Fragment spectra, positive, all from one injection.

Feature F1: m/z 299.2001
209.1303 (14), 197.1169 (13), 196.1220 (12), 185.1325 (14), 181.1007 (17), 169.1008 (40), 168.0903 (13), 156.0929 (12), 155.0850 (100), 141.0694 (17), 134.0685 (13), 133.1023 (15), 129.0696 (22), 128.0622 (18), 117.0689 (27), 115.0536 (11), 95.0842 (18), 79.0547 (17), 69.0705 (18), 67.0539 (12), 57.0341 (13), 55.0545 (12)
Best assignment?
The ion is C20H27O2+. Elutes at 476 s.
Ranked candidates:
- 0.07 CC(C)c1ccc2c(c1)C(O)CC1C(C)(C(=O)O)CCCC21C as [M+H-H2O]+
- 0.03 CC(C)c1ccc2c(c1)CC=C1C(C)(C(=O)O)CCCC12C as [M+H]+
- 0.90 something else
Peak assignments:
- m/z 55.0545 C4H7+
- m/z 57.0341 C3H5O+
- m/z 67.0539 C5H7+
- m/z 69.0705 C5H9+
- m/z 79.0547 C6H7+
- m/z 115.0536 C9H7+ (loss of C11H20O2)
- m/z 117.0689 C9H9+ (loss of C11H18O2)
- m/z 128.0622 C10H8+•
- m/z 129.0696 C10H9+ (loss of C10H18O2)
- m/z 141.0694 C11H9+ (loss of C9H18O2)
- m/z 155.0850 C12H11+ (loss of C8H16O2)
- m/z 156.0929 C12H12+•
- m/z 169.1008 C13H13+ (loss of C7H14O2)
- m/z 181.1007 C14H13+ (loss of C6H14O2)
- m/z 185.1325 C14H17+ (loss of C6H10O2)

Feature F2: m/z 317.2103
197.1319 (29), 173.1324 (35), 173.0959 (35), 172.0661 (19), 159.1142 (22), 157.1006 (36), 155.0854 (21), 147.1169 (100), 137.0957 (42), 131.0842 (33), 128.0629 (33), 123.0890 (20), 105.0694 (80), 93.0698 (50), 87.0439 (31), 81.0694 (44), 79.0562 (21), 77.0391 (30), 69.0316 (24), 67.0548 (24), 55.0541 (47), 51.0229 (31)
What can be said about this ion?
Likely formula C20H28O3 ([M+H]+, ion C20H29O3+). Elutes at 492 s.
Ranked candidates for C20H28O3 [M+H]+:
- 0.13 hydroxyretinoate, CC(C=CC1=C(C)C(O)CCC1(C)C)=CC=CC(C)=CC(=O)O
- 0.87 something else
Peak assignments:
- m/z 51.0229 C4H3+
- m/z 55.0541 C4H7+
- m/z 67.0548 C5H7+
- m/z 77.0391 C6H5+
- m/z 81.0694 C6H9+
- m/z 87.0439 C4H7O2+
- m/z 93.0698 C7H9+
- m/z 105.0694 C8H9+
- m/z 137.0957 C9H13O+ (loss of C11H16O2)
- m/z 147.1169 C11H15+ (loss of C9H14O3)
- m/z 155.0854 C12H11+ (loss of C8H18O3)
- m/z 157.1006 C12H13+ (loss of C8H16O3)
- m/z 173.0959 C12H13O+ (loss of C8H16O2)
- m/z 173.1324 C13H17+ (loss of C7H12O3)
- m/z 197.1319 C15H17+ (loss of C5H12O3)

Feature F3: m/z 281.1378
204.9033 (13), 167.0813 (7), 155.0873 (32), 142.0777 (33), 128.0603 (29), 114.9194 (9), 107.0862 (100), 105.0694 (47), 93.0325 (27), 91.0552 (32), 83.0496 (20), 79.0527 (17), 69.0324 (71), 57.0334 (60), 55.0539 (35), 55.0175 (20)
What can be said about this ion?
The ion is C15H21O5+. Elutes at 462 s.
Peak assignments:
- m/z 55.0175 C3H3O+
- m/z 55.0539 C4H7+
- m/z 57.0334 C3H5O+
- m/z 83.0496 C5H7O+ (loss of C10H14O4)
- m/z 93.0325 C6H5O+ (loss of C9H16O4)
- m/z 105.0694 C8H9+ (loss of C7H12O5)
- m/z 107.0862 C8H11+ (loss of C7H10O5)
- m/z 142.0777 C11H10+•

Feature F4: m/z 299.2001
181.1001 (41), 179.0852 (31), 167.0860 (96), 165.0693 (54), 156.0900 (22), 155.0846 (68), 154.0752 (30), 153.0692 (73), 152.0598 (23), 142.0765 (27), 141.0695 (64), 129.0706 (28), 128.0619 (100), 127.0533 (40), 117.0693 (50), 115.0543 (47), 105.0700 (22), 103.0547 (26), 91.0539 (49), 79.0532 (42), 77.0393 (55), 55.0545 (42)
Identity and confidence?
The ion is C20H27O2+. Elutes at 504 s.
Peak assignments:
- m/z 55.0545 C4H7+
- m/z 77.0393 C6H5+
- m/z 79.0532 C6H7+
- m/z 91.0539 C7H7+
- m/z 103.0547 C8H7+ (loss of C12H20O2)
- m/z 105.0700 C8H9+ (loss of C12H18O2)
- m/z 115.0543 C9H7+ (loss of C11H20O2)
- m/z 117.0693 C9H9+ (loss of C11H18O2)
- m/z 127.0533 C10H7+ (loss of C10H20O2)
- m/z 128.0619 C10H8+•
- m/z 129.0706 C10H9+ (loss of C10H18O2)
- m/z 141.0695 C11H9+ (loss of C9H18O2)
- m/z 153.0692 C12H9+ (loss of C8H18O2)
- m/z 155.0846 C12H11+ (loss of C8H16O2)
- m/z 167.0860 C13H11+ (loss of C7H16O2)
- m/z 181.1001 C14H13+ (loss of C6H14O2)

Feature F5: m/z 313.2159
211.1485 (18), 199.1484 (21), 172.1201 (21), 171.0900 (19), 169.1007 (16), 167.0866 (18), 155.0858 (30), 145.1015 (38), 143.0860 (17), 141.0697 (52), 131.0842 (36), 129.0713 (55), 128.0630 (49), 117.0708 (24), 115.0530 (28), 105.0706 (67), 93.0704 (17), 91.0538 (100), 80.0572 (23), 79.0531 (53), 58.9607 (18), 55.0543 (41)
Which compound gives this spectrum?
The ion is C21H29O2+. Elutes at 437 s.
Peak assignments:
- m/z 55.0543 C4H7+
- m/z 91.0538 C7H7+
- m/z 93.0704 C7H9+
- m/z 105.0706 C8H9+
- m/z 141.0697 C11H9+ (loss of C10H20O2)
- m/z 143.0860 C11H11+ (loss of C10H18O2)
- m/z 145.1015 C11H13+ (loss of C10H16O2)
- m/z 155.0858 C12H11+ (loss of C9H18O2)
- m/z 169.1007 C13H13+ (loss of C8H16O2)
- m/z 199.1484 C15H19+ (loss of C6H10O2)
- m/z 211.1485 C16H19+ (loss of C5H10O2)

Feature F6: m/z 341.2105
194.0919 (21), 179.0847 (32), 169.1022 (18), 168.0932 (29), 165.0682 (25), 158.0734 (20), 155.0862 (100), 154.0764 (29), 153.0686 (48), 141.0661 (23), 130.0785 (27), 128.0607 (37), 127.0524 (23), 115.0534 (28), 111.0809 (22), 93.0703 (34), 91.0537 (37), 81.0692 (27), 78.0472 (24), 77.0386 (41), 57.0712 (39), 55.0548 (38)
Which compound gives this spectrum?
The ion is C22H29O3+. Elutes at 480 s.
Peak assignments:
- m/z 55.0548 C4H7+
- m/z 77.0386 C6H5+
- m/z 78.0472 C6H6+•
- m/z 81.0692 C6H9+
- m/z 91.0537 C7H7+
- m/z 93.0703 C7H9+
- m/z 111.0809 C7H11O+
- m/z 115.0534 C9H7+
- m/z 130.0785 C10H10+•
- m/z 155.0862 C12H11+ (loss of C10H18O3)
- m/z 158.0734 C11H10O+•
- m/z 168.0932 C13H12+•
- m/z 179.0847 C14H11+ (loss of C8H18O3)

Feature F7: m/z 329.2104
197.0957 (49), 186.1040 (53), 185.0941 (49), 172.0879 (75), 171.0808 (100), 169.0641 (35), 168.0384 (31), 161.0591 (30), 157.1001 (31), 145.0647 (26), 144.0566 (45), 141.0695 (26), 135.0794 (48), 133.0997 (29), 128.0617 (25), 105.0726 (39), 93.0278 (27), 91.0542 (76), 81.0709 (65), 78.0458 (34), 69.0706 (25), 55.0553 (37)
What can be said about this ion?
The ion is C21H29O3+. Elutes at 516 s.
Peak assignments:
- m/z 69.0706 C5H9+
- m/z 78.0458 C6H6+•
- m/z 91.0542 C7H7+
- m/z 128.0617 C10H8+•
- m/z 135.0794 C9H11O+ (loss of C12H18O2)
- m/z 141.0695 C11H9+ (loss of C10H20O3)
- m/z 144.0566 C10H8O+•
- m/z 145.0647 C10H9O+ (loss of C11H20O2)
- m/z 157.1001 C12H13+ (loss of C9H16O3)
- m/z 161.0591 C10H9O2+ (loss of C11H20O)
- m/z 169.0641 C12H9O+ (loss of C9H20O2)
- m/z 171.0808 C12H11O+ (loss of C9H18O2)
- m/z 172.0879 C12H12O+•
- m/z 186.1040 C13H14O+•
- m/z 197.0957 C14H13O+ (loss of C7H16O2)

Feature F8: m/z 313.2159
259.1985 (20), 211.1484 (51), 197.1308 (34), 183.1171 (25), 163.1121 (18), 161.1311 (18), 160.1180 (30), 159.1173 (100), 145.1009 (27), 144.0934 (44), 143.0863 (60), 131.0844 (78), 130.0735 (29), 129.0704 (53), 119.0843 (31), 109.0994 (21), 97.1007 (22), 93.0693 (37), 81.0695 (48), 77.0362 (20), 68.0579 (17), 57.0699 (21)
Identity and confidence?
The ion is C21H29O2+. Elutes at 446 s.
Peak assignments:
- m/z 57.0699 C4H9+
- m/z 81.0695 C6H9+
- m/z 93.0693 C7H9+
- m/z 97.1007 C7H13+
- m/z 129.0704 C10H9+ (loss of C11H20O2)
- m/z 131.0844 C10H11+ (loss of C11H18O2)
- m/z 144.0934 C11H12+•
- m/z 145.1009 C11H13+ (loss of C10H16O2)
- m/z 159.1173 C12H15+ (loss of C9H14O2)
- m/z 163.1121 C11H15O+ (loss of C10H14O)
- m/z 183.1171 C14H15+ (loss of C7H14O2)
- m/z 211.1484 C16H19+ (loss of C5H10O2)

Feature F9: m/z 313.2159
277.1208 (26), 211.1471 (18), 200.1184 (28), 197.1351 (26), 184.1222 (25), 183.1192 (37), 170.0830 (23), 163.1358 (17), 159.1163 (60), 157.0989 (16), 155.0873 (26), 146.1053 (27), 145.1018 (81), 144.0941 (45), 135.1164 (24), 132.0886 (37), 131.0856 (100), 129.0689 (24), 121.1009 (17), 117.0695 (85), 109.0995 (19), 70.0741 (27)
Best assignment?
The ion is C21H29O2+. Elutes at 444 s.
Ranked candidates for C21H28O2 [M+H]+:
- 0.19 dydrogesterone, CC(=O)C1CCC2C3C=CC4=CC(=O)CCC4(C)C3CCC12C
- 0.13 C#CC1(O)CCC2C3C(C)CC4=CC(=O)CCC4C3CCC21C
- 0.09 C#CC1(O)CCC2C3CC4C5C(=O)CCC(C)(C3CCC21C)C45
- 0.59 something else
Peak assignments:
- m/z 117.0695 C9H9+ (loss of C12H20O2)
- m/z 121.1009 C9H13+ (loss of C12H16O2)
- m/z 129.0689 C10H9+ (loss of C11H20O2)
- m/z 131.0856 C10H11+ (loss of C11H18O2)
- m/z 135.1164 C10H15+ (loss of C11H14O2)
- m/z 144.0941 C11H12+•
- m/z 145.1018 C11H13+ (loss of C10H16O2)
- m/z 159.1163 C12H15+ (loss of C9H14O2)
- m/z 200.1184 C14H16O+•
- m/z 211.1471 C16H19+ (loss of C5H10O2)

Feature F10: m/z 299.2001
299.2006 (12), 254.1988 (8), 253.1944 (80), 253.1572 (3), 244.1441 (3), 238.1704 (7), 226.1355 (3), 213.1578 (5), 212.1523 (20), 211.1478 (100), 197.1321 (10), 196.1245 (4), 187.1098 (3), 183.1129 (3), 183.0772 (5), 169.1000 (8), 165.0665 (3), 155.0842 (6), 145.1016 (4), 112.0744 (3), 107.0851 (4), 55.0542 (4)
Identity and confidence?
The ion is C20H27O2+. Elutes at 494 s.
Peak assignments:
- m/z 145.1016 C11H13+ (loss of C9H14O2)
- m/z 197.1321 C15H17+ (loss of C5H10O2)
- m/z 211.1478 C16H19+ (loss of C4H8O2)
- m/z 253.1944 C19H25+ (loss of CH2O2)
- m/z 299.2006 C20H27O2+ (precursor)

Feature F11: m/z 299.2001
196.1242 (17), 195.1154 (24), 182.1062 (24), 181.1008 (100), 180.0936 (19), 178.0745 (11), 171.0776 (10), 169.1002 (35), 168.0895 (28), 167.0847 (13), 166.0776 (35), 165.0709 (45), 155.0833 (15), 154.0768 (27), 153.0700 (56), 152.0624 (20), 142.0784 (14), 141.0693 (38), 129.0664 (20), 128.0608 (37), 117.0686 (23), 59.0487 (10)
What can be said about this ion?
The ion is C20H27O2+. Elutes at 494 s.
Peak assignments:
- m/z 59.0487 C3H7O+
- m/z 141.0693 C11H9+ (loss of C9H18O2)
- m/z 142.0784 C11H10+•
- m/z 152.0624 C12H8+•
- m/z 153.0700 C12H9+ (loss of C8H18O2)
- m/z 154.0768 C12H10+•
- m/z 166.0776 C13H10+•
- m/z 167.0847 C13H11+ (loss of C7H16O2)
- m/z 169.1002 C13H13+ (loss of C7H14O2)
- m/z 180.0936 C14H12+•
- m/z 181.1008 C14H13+ (loss of C6H14O2)
- m/z 196.1242 C15H16+•

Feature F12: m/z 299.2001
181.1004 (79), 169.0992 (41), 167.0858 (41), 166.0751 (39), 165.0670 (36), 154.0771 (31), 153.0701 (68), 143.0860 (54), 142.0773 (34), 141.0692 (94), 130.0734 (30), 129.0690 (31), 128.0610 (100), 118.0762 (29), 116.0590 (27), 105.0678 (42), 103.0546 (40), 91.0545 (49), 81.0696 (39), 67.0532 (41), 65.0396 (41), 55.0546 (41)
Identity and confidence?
The ion is C20H27O2+. Elutes at 503 s.
Peak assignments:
- m/z 55.0546 C4H7+
- m/z 67.0532 C5H7+
- m/z 81.0696 C6H9+
- m/z 91.0545 C7H7+
- m/z 103.0546 C8H7+ (loss of C12H20O2)
- m/z 128.0610 C10H8+•
- m/z 129.0690 C10H9+ (loss of C10H18O2)
- m/z 141.0692 C11H9+ (loss of C9H18O2)
- m/z 142.0773 C11H10+•
- m/z 143.0860 C11H11+ (loss of C9H16O2)
- m/z 153.0701 C12H9+ (loss of C8H18O2)
- m/z 154.0771 C12H10+•
- m/z 167.0858 C13H11+ (loss of C7H16O2)
- m/z 181.1004 C14H13+ (loss of C6H14O2)

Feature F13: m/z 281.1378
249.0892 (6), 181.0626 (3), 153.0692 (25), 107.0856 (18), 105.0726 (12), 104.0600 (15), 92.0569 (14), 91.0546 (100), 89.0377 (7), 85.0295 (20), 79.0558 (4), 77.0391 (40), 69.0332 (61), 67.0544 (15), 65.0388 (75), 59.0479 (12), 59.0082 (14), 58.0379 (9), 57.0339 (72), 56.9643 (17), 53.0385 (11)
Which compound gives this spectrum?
The ion is C15H21O5+. Elutes at 459 s.
Ranked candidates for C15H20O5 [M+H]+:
- 0.38 CC1(C)OC2COC(OCc3ccccc3)C(O)C2O1
- 0.26 CC1(C)OC2C(CO)OC(OCc3ccccc3)C2O1
- 0.04 CC1(C)OC2OC(COCc3ccccc3)C(O)C2O1
- 0.03 CC1(C)OC2OC(CO)C(OCc3ccccc3)C2O1
- 0.29 something else
Peak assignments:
- m/z 53.0385 C4H5+
- m/z 57.0339 C3H5O+
- m/z 65.0388 C5H5+
- m/z 67.0544 C5H7+
- m/z 69.0332 C4H5O+
- m/z 77.0391 C6H5+
- m/z 89.0377 C7H5+ (loss of C8H16O5)
- m/z 91.0546 C7H7+ (loss of C8H14O5)
- m/z 107.0856 C8H11+ (loss of C7H10O5)
- m/z 153.0692 C12H9+ (loss of C3H12O5)

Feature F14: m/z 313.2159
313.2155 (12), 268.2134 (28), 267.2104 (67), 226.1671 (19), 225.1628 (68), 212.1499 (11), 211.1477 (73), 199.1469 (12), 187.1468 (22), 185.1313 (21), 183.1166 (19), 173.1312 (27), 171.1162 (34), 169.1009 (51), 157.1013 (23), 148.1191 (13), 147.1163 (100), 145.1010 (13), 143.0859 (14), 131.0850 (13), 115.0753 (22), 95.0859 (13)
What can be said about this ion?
The ion is C21H29O2+. Likely class: Prenol lipids. Elutes at 482 s.
Peak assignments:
- m/z 95.0859 C7H11+
- m/z 115.0753 C6H11O2+ (loss of C15H18)
- m/z 131.0850 C10H11+ (loss of C11H18O2)
- m/z 143.0859 C11H11+ (loss of C10H18O2)
- m/z 145.1010 C11H13+ (loss of C10H16O2)
- m/z 147.1163 C11H15+ (loss of C10H14O2)
- m/z 157.1013 C12H13+ (loss of C9H16O2)
- m/z 169.1009 C13H13+ (loss of C8H16O2)
- m/z 171.1162 C13H15+ (loss of C8H14O2)
- m/z 183.1166 C14H15+ (loss of C7H14O2)
- m/z 185.1313 C14H17+ (loss of C7H12O2)
- m/z 199.1469 C15H19+ (loss of C6H10O2)
- m/z 211.1477 C16H19+ (loss of C5H10O2)
- m/z 225.1628 C17H21+ (loss of C4H8O2)
- m/z 267.2104 C20H27+ (loss of CH2O2)
- m/z 313.2155 C21H29O2+ (precursor)

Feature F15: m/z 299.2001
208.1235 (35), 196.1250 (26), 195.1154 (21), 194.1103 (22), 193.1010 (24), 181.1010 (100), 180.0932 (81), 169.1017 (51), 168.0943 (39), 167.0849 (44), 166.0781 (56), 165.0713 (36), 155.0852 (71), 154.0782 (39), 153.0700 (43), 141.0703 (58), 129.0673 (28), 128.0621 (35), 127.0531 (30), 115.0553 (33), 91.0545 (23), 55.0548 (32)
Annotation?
The ion is C20H27O2+. Elutes at 495 s.
Peak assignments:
- m/z 55.0548 C4H7+
- m/z 91.0545 C7H7+
- m/z 127.0531 C10H7+ (loss of C10H20O2)
- m/z 128.0621 C10H8+•
- m/z 141.0703 C11H9+ (loss of C9H18O2)
- m/z 153.0700 C12H9+ (loss of C8H18O2)
- m/z 154.0782 C12H10+•
- m/z 155.0852 C12H11+ (loss of C8H16O2)
- m/z 166.0781 C13H10+•
- m/z 167.0849 C13H11+ (loss of C7H16O2)
- m/z 169.1017 C13H13+ (loss of C7H14O2)
- m/z 180.0932 C14H12+•
- m/z 181.1010 C14H13+ (loss of C6H14O2)
- m/z 196.1250 C15H16+•
- m/z 208.1235 C16H16+•

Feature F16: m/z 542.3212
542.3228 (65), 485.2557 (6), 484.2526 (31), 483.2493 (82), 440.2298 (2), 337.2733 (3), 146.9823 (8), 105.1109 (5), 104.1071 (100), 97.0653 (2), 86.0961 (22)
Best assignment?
Likely formula C26H50NO7P ([M+Na]+, ion C26H50NNaO7P+). Likely class: Glycerophospholipids. Elutes at 525 s.
Peak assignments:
- m/z 86.0961 C5H12N+
- m/z 104.1071 C5H14NO+
- m/z 146.9823 C2H5NaO4P+
- m/z 542.3228 C26H50NNaO7P+ (precursor)

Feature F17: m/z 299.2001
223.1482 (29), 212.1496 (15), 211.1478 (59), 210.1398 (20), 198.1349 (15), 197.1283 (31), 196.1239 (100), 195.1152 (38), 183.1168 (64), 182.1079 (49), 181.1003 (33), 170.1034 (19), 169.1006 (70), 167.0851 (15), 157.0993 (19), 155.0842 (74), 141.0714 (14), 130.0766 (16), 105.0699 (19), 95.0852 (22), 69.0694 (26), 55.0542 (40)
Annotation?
The ion is C20H27O2+. Elutes at 494 s.
Peak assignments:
- m/z 55.0542 C4H7+
- m/z 69.0694 C5H9+
- m/z 95.0852 C7H11+
- m/z 105.0699 C8H9+ (loss of C12H18O2)
- m/z 130.0766 C10H10+•
- m/z 167.0851 C13H11+ (loss of C7H16O2)
- m/z 169.1006 C13H13+ (loss of C7H14O2)
- m/z 181.1003 C14H13+ (loss of C6H14O2)
- m/z 182.1079 C14H14+•
- m/z 183.1168 C14H15+ (loss of C6H12O2)
- m/z 196.1239 C15H16+•
- m/z 210.1398 C16H18+•
- m/z 211.1478 C16H19+ (loss of C4H8O2)
- m/z 223.1482 C17H19+ (loss of C3H8O2)

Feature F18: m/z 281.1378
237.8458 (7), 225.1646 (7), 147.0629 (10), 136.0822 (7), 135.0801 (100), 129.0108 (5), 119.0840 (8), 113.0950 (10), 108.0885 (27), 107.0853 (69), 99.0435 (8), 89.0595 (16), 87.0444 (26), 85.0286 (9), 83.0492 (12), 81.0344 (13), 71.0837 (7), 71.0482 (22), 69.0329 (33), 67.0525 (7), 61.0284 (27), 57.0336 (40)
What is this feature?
The ion is C15H21O5+. Elutes at 462 s.
Ranked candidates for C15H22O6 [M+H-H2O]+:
- 0.27 Cc1ccc(C2OC(CO)C(O)C(C(O)CO)O2)cc1C
- 0.09 Cc1ccc(C2OCC(O)C(C(O)C(O)CO)O2)cc1C
- 0.07 Cc1ccc(C2OCC(O)C(C(O)C(O)CO)O2)c(C)c1
- 0.57 something else
Peak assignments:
- m/z 57.0336 C3H5O+
- m/z 61.0284 C2H5O2+
- m/z 69.0329 C4H5O+
- m/z 71.0482 C4H7O+
- m/z 83.0492 C5H7O+ (loss of C10H14O4)
- m/z 85.0286 C4H5O2+ (loss of C11H16O3)
- m/z 87.0444 C4H7O2+ (loss of C11H14O3)
- m/z 89.0595 C4H9O2+ (loss of C11H12O3)
- m/z 99.0435 C5H7O2+ (loss of C10H14O3)
- m/z 107.0853 C8H11+ (loss of C7H10O5)
- m/z 113.0950 C7H13O+ (loss of C8H8O4)
- m/z 135.0801 C9H11O+ (loss of C6H10O4)

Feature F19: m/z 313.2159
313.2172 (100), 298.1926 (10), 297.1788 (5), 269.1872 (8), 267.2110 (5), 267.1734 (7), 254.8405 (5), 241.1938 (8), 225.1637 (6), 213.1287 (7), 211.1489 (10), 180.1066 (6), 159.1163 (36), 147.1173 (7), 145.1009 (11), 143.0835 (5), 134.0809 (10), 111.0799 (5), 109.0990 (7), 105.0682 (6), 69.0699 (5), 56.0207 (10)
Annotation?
The ion is C21H29O2+. Elutes at 448 s.
Peak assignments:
- m/z 69.0699 C5H9+
- m/z 111.0799 C7H11O+
- m/z 145.1009 C11H13+ (loss of C10H16O2)
- m/z 147.1173 C11H15+ (loss of C10H14O2)
- m/z 159.1163 C12H15+ (loss of C9H14O2)
- m/z 225.1637 C17H21+ (loss of C4H8O2)
- m/z 241.1938 C18H25+ (loss of C3H4O2)
- m/z 267.1734 C19H23O+ (loss of C2H6O)
- m/z 267.2110 C20H27+ (loss of CH2O2)
- m/z 298.1926 C20H26O2+•
- m/z 313.2172 C21H29O2+ (precursor)

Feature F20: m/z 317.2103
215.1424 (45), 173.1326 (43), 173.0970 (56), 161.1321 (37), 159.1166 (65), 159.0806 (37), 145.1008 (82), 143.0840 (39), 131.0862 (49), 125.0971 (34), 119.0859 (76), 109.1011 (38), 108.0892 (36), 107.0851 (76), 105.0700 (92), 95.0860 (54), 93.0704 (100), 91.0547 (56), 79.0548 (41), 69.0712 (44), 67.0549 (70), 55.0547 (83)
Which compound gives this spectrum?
Likely formula C20H28O3 ([M+H]+, ion C20H29O3+). Elutes at 512 s.
Ranked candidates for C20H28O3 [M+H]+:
- 0.14 CC(C)c1ccc2c(c1)C(O)CC1C(C)(C(=O)O)CCCC21C
- 0.07 C=CC1(C)CC2CCC3C(C)(C(=O)O)CCCC3(C)C2=CC1=O
- 0.06 CC1=CC(=O)OC1CC1(C)C(C)CCC2(C)C(C=O)=CCCC21
- 0.05 Hardwickic acid, CC1CCC2(C)C(C(=O)O)=CCCC2C1(C)CCc1ccoc1
- 0.04 CC1CCC2(C)C(C=O)=CCCC2C1(C)CCC1=CC(=O)OC1
- 0.64 something else
Peak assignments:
- m/z 55.0547 C4H7+
- m/z 67.0549 C5H7+
- m/z 79.0548 C6H7+
- m/z 91.0547 C7H7+
- m/z 93.0704 C7H9+
- m/z 95.0860 C7H11+
- m/z 105.0700 C8H9+
- m/z 107.0851 C8H11+
- m/z 109.1011 C8H13+
- m/z 119.0859 C9H11+ (loss of C11H18O3)
- m/z 131.0862 C10H11+ (loss of C10H18O3)
- m/z 145.1008 C11H13+ (loss of C9H16O3)
- m/z 159.0806 C11H11O+ (loss of C9H18O2)
- m/z 159.1166 C12H15+ (loss of C8H14O3)
- m/z 161.1321 C12H17+ (loss of C8H12O3)
- m/z 173.1326 C13H17+ (loss of C7H12O3)
- m/z 215.1424 C15H19O+ (loss of C5H10O2)

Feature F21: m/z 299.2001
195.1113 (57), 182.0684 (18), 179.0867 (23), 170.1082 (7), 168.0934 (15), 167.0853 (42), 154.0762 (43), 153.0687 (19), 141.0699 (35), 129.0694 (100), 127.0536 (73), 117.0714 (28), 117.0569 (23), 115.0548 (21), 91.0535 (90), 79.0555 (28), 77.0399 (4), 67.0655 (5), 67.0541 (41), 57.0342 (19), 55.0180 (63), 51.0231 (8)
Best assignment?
The ion is C20H27O2+. Elutes at 517 s.
Ranked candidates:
- 0.17 15-deoxy-PGJ2, CCCCCC=CC=C1C(=O)C=CC1CC=CCCCC(=O)O as [M+H-H2O]+
- 0.09 Norethynodrel, C#CC1(O)CCC2C3CCC4=C(CCC(=O)C4)C3CCC21C as [M+H]+
- 0.03 C#CC1CC2C3CCC4=C(CCC(=O)C4)C3CCC2(C)C1O as [M+H]+
- 0.71 something else
Peak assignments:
- m/z 51.0231 C4H3+
- m/z 55.0180 C3H3O+
- m/z 57.0342 C3H5O+
- m/z 67.0541 C5H7+
- m/z 91.0535 C7H7+
- m/z 115.0548 C9H7+ (loss of C11H20O2)
- m/z 127.0536 C10H7+ (loss of C10H20O2)
- m/z 129.0694 C10H9+ (loss of C10H18O2)
- m/z 141.0699 C11H9+ (loss of C9H18O2)
- m/z 153.0687 C12H9+ (loss of C8H18O2)
- m/z 167.0853 C13H11+ (loss of C7H16O2)
- m/z 168.0934 C13H12+•

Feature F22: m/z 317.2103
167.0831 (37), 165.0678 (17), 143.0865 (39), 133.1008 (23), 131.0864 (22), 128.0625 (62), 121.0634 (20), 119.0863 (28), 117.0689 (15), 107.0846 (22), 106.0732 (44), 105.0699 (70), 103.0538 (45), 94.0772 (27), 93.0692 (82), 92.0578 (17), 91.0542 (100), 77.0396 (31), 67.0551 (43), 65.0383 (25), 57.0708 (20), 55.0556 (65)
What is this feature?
The ion is C20H29O3+. Elutes at 523 s.
Peak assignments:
- m/z 57.0708 C4H9+
- m/z 65.0383 C5H5+
- m/z 91.0542 C7H7+
- m/z 93.0692 C7H9+
- m/z 103.0538 C8H7+
- m/z 105.0699 C8H9+
- m/z 107.0846 C8H11+
- m/z 117.0689 C9H9+
- m/z 119.0863 C9H11+ (loss of C11H18O3)
- m/z 128.0625 C10H8+•
- m/z 133.1008 C10H13+ (loss of C10H16O3)

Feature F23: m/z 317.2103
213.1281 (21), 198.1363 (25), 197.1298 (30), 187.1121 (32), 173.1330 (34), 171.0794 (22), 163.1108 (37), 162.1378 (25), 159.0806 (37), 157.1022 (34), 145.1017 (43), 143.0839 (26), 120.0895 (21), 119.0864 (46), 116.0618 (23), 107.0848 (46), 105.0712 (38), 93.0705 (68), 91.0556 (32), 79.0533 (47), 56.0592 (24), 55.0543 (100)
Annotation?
The ion is C20H29O3+. Elutes at 523 s.
Peak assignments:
- m/z 55.0543 C4H7+
- m/z 79.0533 C6H7+
- m/z 93.0705 C7H9+
- m/z 107.0848 C8H11+
- m/z 116.0618 C9H8+•
- m/z 145.1017 C11H13+ (loss of C9H16O3)
- m/z 159.0806 C11H11O+ (loss of C9H18O2)
- m/z 163.1108 C11H15O+ (loss of C9H14O2)
- m/z 171.0794 C12H11O+ (loss of C8H18O2)
- m/z 173.1330 C13H17+ (loss of C7H12O3)
- m/z 187.1121 C13H15O+ (loss of C7H14O2)
- m/z 213.1281 C15H17O+ (loss of C5H12O2)

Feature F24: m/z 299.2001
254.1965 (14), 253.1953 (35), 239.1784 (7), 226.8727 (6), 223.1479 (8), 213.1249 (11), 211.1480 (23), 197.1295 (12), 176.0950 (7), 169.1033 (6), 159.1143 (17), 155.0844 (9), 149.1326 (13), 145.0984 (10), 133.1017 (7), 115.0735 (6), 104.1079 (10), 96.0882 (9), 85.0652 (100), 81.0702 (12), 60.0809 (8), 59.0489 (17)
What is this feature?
The ion is C20H27O2+. Elutes at 525 s.
Peak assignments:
- m/z 59.0489 C3H7O+
- m/z 81.0702 C6H9+
- m/z 85.0652 C5H9O+
- m/z 133.1017 C10H13+ (loss of C10H14O2)
- m/z 149.1326 C11H17+ (loss of C9H10O2)
- m/z 155.0844 C12H11+ (loss of C8H16O2)
- m/z 211.1480 C16H19+ (loss of C4H8O2)
- m/z 223.1479 C17H19+ (loss of C3H8O2)
- m/z 239.1784 C18H23+ (loss of C2H4O2)
- m/z 253.1953 C19H25+ (loss of CH2O2)

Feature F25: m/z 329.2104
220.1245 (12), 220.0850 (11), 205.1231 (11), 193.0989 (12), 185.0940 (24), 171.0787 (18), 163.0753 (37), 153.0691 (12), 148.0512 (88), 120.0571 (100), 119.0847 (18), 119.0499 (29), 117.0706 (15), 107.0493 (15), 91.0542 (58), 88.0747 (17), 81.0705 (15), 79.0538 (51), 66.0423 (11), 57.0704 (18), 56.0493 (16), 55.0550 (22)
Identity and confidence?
The ion is C21H29O3+. Elutes at 497 s.
Peak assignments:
- m/z 55.0550 C4H7+
- m/z 57.0704 C4H9+
- m/z 79.0538 C6H7+
- m/z 81.0705 C6H9+
- m/z 91.0542 C7H7+
- m/z 107.0493 C7H7O+
- m/z 117.0706 C9H9+
- m/z 119.0499 C8H7O+
- m/z 119.0847 C9H11+
- m/z 120.0571 C8H8O+•
- m/z 148.0512 C9H8O2+•
- m/z 153.0691 C12H9+ (loss of C9H20O3)
- m/z 163.0753 C10H11O2+ (loss of C11H18O)

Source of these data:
Source: Tolypocladium inflatum
MS platform: 6545 Q-TOF LC/MS
Preparation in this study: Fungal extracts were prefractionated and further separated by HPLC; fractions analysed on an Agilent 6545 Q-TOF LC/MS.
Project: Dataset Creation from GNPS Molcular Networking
